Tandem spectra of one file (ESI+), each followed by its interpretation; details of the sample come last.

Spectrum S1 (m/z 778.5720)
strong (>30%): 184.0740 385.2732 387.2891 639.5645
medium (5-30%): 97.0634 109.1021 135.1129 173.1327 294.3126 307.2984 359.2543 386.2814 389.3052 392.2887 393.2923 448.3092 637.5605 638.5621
The ion is C45H81NO7P+. Class: Glycerophospholipids. RT 14.2 min.
Annotated peaks: 97.0634 = C6H9O+ | 173.1327 = C13H17+ | 294.3126 = C20H40N+ | 307.2984 = C21H39O+ | 359.2543 = C23H35O3+ | 385.2732 = C25H37O3+ | 387.2891 = C25H39O3+ | 389.3052 = C25H41O3+ | 392.2887 = C20H43NO4P+ | 448.3092 = C27H45O3P+•

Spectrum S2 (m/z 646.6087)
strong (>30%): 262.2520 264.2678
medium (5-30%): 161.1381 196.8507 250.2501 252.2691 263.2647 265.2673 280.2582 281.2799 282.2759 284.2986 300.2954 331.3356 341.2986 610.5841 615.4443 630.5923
Level 3: Cer 42:3;O2 | C42H79NO3 | [M+H]+. Only the total of carbons and double bonds is known. RT 14.6 min.
Annotated peaks: 252.2691 = C17H34N+ | 262.2520 = C18H32N+ | 264.2678 = C18H34N+ | 331.3356 = C24H43+

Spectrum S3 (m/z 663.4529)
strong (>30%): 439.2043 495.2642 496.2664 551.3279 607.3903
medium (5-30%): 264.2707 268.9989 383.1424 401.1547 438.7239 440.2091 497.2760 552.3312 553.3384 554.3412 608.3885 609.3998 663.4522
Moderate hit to Tris(2,4-di-tert-butylphenyl)phosphate, O(c1ccc(C(C)(C)C)cc1C(C)(C)C)P(=O)(Oc1ccc(C(C)(C)C)cc1C(C)(C)C)Oc1ccc(C(C)(C)C)cc1C(C)(C)C; C42H63O4P as [M+H]+. The formula is firmer than the structure. Compound class: Organic acids and derivatives / Organic phosphoric acids and derivatives. RT 14.8 min.
Annotated peaks: 439.2043 = C26H32O4P+ | 495.2642 = C30H40O4P+ | 551.3279 = C34H48O4P+ | 553.3384 = C34H50O4P+ | 607.3903 = C38H56O4P+ | 663.4522 = precursor

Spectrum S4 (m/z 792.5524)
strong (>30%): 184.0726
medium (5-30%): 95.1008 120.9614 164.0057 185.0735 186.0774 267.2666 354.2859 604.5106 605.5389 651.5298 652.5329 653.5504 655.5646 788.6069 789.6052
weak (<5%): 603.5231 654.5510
The ion is C45H79NO8P+. Class: Glycerophospholipids. RT 14.2 min.
Annotated peaks: 267.2666 = C18H35O+ | 653.5504 = C43H73O4+ | 655.5646 = C43H75O4+

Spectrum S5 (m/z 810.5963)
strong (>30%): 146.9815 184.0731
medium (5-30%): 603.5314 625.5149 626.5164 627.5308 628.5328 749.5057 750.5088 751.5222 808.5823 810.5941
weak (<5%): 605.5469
The ion is C44H86NNaO8P+. Class: Glycerophospholipids. RT 16.3 min.
Annotated peaks: 146.9815 = C2H5NaO4P+ | 751.5222 = C41H77NaO8P+ | 810.5941 = precursor

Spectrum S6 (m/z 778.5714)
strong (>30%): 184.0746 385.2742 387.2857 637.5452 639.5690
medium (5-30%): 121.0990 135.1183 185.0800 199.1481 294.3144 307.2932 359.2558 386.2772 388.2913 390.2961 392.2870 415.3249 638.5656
The ion is C45H81NO7P+. Class: Glycerophospholipids. RT 14.3 min.
Annotated peaks: 199.1481 = C15H19+ | 294.3144 = C20H40N+ | 359.2558 = C23H35O3+ | 385.2742 = C25H37O3+ | 387.2857 = C25H39O3+ | 639.5690 = C43H75O3+

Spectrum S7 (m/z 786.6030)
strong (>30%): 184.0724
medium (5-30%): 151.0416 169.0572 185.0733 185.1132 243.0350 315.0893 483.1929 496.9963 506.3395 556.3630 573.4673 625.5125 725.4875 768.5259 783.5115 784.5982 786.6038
PC 36:2, C44H84NO8P, [M+H]+; phosphatidylcholine by its class-specific fragments. Sum composition; the individual chains are not resolved. RT 15.5 min.

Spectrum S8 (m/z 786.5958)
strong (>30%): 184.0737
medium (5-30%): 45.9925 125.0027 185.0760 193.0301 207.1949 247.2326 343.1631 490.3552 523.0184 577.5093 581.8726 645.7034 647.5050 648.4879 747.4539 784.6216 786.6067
phosphatidylcholine; PC 36:2; C44H84NO8P; [M+H]+. RT 15.5 min.

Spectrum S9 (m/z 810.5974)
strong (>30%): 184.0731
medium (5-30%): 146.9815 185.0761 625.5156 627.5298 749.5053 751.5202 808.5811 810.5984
C46H85NO8P+; most likely C46H84NO8P as [M+H]+. No structure assigned. Class: Glycerophospholipids. RT 16.3 min.
Annotated peaks: 627.5298 = C41H71O4+ | 751.5202 = C43H76O8P+ | 810.5984 = precursor

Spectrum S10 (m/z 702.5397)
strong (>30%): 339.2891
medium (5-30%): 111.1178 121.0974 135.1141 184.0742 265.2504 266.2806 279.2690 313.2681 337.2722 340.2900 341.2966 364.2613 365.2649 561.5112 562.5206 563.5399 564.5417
The ion is C39H77NO7P+. Class: Glycerophospholipids. RT 16.2 min.
Annotated peaks: 265.2504 = C18H33O+ | 279.2690 = C19H35O+ | 337.2722 = C21H37O3+ | 339.2891 = C21H39O3+ | 365.2649 = C22H37O4+ | 562.5206 = C36H68NO3+ | 563.5399 = C37H71O3+

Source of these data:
Acquired on: maXis
Preparation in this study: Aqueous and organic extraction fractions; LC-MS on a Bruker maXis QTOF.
Run type: pooled QC
Study: Mouse dataset
